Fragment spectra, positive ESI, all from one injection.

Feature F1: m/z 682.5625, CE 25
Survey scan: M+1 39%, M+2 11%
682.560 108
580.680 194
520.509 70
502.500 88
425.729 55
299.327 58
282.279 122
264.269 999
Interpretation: C40H76NO7+; most likely C40H77NO8 as [M+H-H2O]+. No structure assigned. Class: Sphingolipids. tR 6.7 min.
Assigned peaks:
  682.560: C40H76NO7+ (precursor)
  520.509: C34H66NO2+
  502.500: C34H64NO+
  264.269: C18H34N+

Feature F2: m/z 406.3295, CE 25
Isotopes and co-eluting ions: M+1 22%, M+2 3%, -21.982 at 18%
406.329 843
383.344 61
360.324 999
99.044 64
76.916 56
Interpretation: The ion is C23H45NNaO3+. tR 6.7 min.
Possible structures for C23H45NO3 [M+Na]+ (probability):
  Serinolamide A, CCCCCCCCCCCCCC=CCCC(=O)N(C)C(CO)COC (0.11)
  11-(dodecanoylamino)undecanoic acid, CCCCCCCCCCCC(=O)NCCCCCCCCCCC(=O)O (0.03)
  none of these (0.86)
Assigned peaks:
  406.329: C23H45NNaO3+ (precursor)
  360.324: C22H43NNaO+ loss of CH2O2
  99.044: C5H7O2+

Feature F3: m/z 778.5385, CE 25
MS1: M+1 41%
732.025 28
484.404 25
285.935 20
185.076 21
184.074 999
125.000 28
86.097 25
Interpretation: Fragments are those of a phosphatidylcholine. Mass fits PC 36:6, C44H76NO8P, as [M+H]+. tR 6.9 min.
Assigned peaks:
  184.074: C5H15NO4P+

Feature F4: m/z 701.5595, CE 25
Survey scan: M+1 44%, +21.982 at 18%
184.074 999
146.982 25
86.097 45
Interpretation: Lipid SM 34:2;O2 (C39H77N2O6P, [M+H]+); chains and positions are not fixed. tR 7.0 min.
Assigned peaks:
  184.074: C5H15NO4P+
  86.097: C5H12N+

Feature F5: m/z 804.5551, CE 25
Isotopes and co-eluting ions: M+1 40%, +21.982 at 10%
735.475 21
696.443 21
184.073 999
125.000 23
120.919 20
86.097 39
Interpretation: phosphatidylcholine; PC 38:7; C46H78NO8P; [M+H]+. tR 7.1 min.
Assigned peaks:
  184.073: C5H15NO4P+

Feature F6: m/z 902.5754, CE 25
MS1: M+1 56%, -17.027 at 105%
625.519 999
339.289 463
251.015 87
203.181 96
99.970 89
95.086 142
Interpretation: Fragments are those of a phosphatidylinositol. Mass fits PI 38:5, C47H81O13P, as [M+NH4]+. tR 7.2 min.
Assigned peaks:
  625.519: C34H74O7P+
  203.181: C15H23+
  95.086: C7H11+

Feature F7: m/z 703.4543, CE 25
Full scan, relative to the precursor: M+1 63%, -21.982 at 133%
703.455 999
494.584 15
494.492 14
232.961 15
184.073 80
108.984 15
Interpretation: Not annotated. tR 7.3 min.

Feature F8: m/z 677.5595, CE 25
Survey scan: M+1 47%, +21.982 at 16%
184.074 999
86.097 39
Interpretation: Fragments are those of a sphingomyelin. Mass fits SM 32:0;O2, C37H77N2O6P, as [M+H]+. Only the total of carbons and double bonds is known. tR 7.3 min.
Assigned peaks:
  184.074: C5H15NO4P+

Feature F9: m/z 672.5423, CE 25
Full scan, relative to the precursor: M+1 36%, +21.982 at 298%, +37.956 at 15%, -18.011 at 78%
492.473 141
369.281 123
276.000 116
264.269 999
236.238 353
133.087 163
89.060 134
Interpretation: hexosylceramide; HexCer 32:1;O2; C38H73NO8; [M+H]+. tR 7.3 min.
Assigned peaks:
  369.281: C25H37O2+
  236.238: C16H30N+

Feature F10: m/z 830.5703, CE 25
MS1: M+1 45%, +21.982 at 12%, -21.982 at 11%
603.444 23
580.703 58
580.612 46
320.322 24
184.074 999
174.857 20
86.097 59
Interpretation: Lipid: PC 40:8 (C48H80NO8P, [M+H]+). tR 7.3 min.
Assigned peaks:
  184.074: C5H15NO4P+
  86.097: C5H12N+

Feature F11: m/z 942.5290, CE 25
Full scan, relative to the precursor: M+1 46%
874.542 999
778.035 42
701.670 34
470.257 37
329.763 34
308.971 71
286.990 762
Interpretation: Not annotated. tR 7.5 min.

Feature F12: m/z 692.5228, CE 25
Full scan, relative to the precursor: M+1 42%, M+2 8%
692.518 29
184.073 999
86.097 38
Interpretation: Level 3: PC 29:0 | C37H74NO8P | [M+H]+. Only the total of carbons and double bonds is known. tR 7.7 min.
Assigned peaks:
  692.518: C37H75NO8P+ (precursor)
  184.073: C5H15NO4P+

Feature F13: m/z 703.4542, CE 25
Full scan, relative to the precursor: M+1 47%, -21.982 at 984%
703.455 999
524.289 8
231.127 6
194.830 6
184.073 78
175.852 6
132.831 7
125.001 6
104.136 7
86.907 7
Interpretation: Unassigned. tR 7.7 min.

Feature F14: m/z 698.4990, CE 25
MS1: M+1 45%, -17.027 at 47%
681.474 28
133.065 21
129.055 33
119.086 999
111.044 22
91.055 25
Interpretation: Tentative composition C42H68NO7+. tR 7.8 min.
Assigned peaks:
  119.086: C9H11+

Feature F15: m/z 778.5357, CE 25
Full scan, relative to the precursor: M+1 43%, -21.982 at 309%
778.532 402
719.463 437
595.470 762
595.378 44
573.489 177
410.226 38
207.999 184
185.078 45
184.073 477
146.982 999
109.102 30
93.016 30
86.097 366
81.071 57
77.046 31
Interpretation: C42H78NNaO8P+; most likely C42H78NO8P as [M+Na]+. No structure assigned. Class: Glycerophospholipids. tR 7.9 min.
Assigned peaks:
  778.532: C42H78NNaO8P+ (precursor)
  207.999: C3H8NNaO6P+
  146.982: C2H5NaO4P+
  86.097: C5H12N+
  81.071: C6H9+

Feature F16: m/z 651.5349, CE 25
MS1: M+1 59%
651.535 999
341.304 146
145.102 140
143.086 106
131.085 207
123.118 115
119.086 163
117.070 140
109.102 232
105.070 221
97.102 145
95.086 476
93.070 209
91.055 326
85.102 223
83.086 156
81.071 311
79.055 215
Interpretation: C43H71O4+; most likely C43H72O5 as [M+H-H2O]+. No structure assigned. Class: Glycerolipids. tR 8.0 min.
Assigned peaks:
  651.535: C43H71O4+ (precursor)
  145.102: C11H13+
  143.086: C11H11+
  131.085: C10H11+
  123.118: C9H15+
  119.086: C9H11+
  117.070: C9H9+
  109.102: C8H13+
  105.070: C8H9+
  97.102: C7H13+
  95.086: C7H11+
  93.070: C7H9+
  91.055: C7H7+
  85.102: C6H13+
  83.086: C6H11+
  81.071: C6H9+
  79.055: C6H7+

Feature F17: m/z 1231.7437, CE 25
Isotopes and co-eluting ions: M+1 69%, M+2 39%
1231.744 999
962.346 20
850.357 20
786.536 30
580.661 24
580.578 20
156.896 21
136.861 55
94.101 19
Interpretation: Not annotated. tR 8.0 min.

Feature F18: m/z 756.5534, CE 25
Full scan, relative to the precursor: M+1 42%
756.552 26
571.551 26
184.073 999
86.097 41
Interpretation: C42H79NO8P+; most likely C42H78NO8P as [M+H]+. No structure assigned. Class: Glycerophospholipids. tR 8.1 min.
Assigned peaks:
  756.552: C42H79NO8P+ (precursor)
  184.073: C5H15NO4P+
  86.097: C5H12N+

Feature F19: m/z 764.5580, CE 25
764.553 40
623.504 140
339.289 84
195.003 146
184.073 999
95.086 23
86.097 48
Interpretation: C44H79NO7P+; most likely C44H78NO7P as [M+H]+. No structure assigned. Class: Glycerophospholipids. tR 8.1 min.
Assigned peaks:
  623.504: C34H72O7P+
  184.073: C5H15NO4P+
  86.097: C5H12N+

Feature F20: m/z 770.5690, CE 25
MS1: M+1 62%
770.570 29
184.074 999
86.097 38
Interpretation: The ion is C43H81NO8P+. Class: Glycerophospholipids. tR 8.1 min.
Assigned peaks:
  770.570: C43H81NO8P+ (precursor)
  184.074: C5H15NO4P+

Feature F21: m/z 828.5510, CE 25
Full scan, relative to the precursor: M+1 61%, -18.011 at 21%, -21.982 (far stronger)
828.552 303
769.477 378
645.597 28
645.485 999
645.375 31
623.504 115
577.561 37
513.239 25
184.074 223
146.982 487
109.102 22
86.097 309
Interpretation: C46H80NNaO8P+; most likely C46H80NO8P as [M+Na]+. No structure assigned. Class: Glycerophospholipids. tR 8.1 min.
Assigned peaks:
  828.552: C46H80NNaO8P+ (precursor)
  645.485: C34H71NaO7P+
  146.982: C2H5NaO4P+
  86.097: C5H12N+

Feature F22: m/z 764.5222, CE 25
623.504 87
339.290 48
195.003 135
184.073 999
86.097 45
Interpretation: The ion is C43H75NO8P+. Class: Glycerophospholipids. tR 8.2 min.
Assigned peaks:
  339.290: C21H39O3+
  184.073: C5H15NO4P+
  86.097: C5H12N+

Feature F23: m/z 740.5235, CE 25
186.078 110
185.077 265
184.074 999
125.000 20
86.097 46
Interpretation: C41H75NO8P+; most likely C41H74NO8P as [M+H]+. No structure assigned. Class: Glycerophospholipids. tR 8.2 min.
Assigned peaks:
  184.074: C5H15NO4P+
  86.097: C5H12N+

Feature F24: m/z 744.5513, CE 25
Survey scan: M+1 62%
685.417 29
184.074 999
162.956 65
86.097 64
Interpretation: The ion is C41H79NO8P+. Class: Glycerophospholipids. tR 8.2 min.
Assigned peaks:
  184.074: C5H15NO4P+
  86.097: C5H12N+

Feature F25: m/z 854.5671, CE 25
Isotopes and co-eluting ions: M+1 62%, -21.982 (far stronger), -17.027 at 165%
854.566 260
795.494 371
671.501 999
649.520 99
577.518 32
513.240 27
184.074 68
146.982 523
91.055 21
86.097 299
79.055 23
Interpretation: C48H82NNaO8P+; most likely C48H82NO8P as [M+Na]+. No structure assigned. Class: Glycerophospholipids. tR 8.2 min.
Assigned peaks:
  854.566: C48H82NNaO8P+ (precursor)
  671.501: C36H73NaO7P+
  146.982: C2H5NaO4P+
  86.097: C5H12N+

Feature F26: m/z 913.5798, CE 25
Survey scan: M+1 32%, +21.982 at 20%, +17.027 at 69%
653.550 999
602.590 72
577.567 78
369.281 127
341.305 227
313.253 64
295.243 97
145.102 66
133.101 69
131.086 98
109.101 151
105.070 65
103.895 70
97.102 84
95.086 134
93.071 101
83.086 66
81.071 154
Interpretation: C49H86O13P+; most likely C49H85O13P as [M+H]+. No structure assigned. Class: Glycerophospholipids. tR 8.3 min.
Assigned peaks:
  653.550: C36H78O7P+
  369.281: C25H37O2+
  313.253: C22H33O+
  295.243: C22H31+
  145.102: C11H13+
  133.101: C10H13+
  131.086: C10H11+
  109.101: C8H13+
  105.070: C8H9+
  97.102: C7H13+
  95.086: C7H11+
  93.071: C7H9+
  83.086: C6H11+
  81.071: C6H9+

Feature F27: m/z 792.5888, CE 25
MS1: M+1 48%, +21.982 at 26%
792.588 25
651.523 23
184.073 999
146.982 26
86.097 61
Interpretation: Lipid PC O-38:6 (C46H82NO7P, [M+H]+); chains and positions are not fixed. tR 8.4 min.
Assigned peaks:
  792.588: C46H83NO7P+ (precursor)
  184.073: C5H15NO4P+
  86.097: C5H12N+

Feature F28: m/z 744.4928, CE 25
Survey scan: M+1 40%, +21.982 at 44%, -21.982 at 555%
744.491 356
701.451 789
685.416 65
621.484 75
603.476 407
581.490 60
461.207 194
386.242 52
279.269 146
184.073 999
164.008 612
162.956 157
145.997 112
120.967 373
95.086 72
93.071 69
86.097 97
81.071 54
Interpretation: The ion is C41H72NNaO7P+. Class: Glycerophospholipids. tR 8.4 min.
Assigned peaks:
  744.491: C41H72NNaO7P+ (precursor)
  461.207: C23H35NaO6P+
  279.269: C19H35O+
  164.008: C2H8NNaO4P+
  95.086: C7H11+
  93.071: C7H9+
  86.097: C5H12N+
  81.071: C6H9+

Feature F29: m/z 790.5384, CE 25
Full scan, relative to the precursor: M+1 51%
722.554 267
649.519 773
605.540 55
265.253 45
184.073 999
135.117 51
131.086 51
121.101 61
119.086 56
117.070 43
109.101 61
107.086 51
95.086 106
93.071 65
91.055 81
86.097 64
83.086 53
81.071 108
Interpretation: The ion is C45H77NO8P+. Class: Glycerophospholipids. tR 8.5 min.
Assigned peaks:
  184.073: C5H15NO4P+
  135.117: C10H15+
  131.086: C10H11+
  121.101: C9H13+
  119.086: C9H11+
  117.070: C9H9+
  109.101: C8H13+
  107.086: C8H11+
  95.086: C7H11+
  93.071: C7H9+
  91.055: C7H7+
  86.097: C5H12N+
  83.086: C6H11+
  81.071: C6H9+

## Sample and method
Sample origin: Homo sapiens
Acquired on: Thermo Q Exactive Orbitrap
Sample: blank or medium control
Strain: RCC4
Genotype: control shRNA (shNC)
Extract: methanol-chloroform lipid extraction
Method: positive ion mode
Medium: DMEM with 10% fetal bovine serum
Material: renal cancer cells
Study: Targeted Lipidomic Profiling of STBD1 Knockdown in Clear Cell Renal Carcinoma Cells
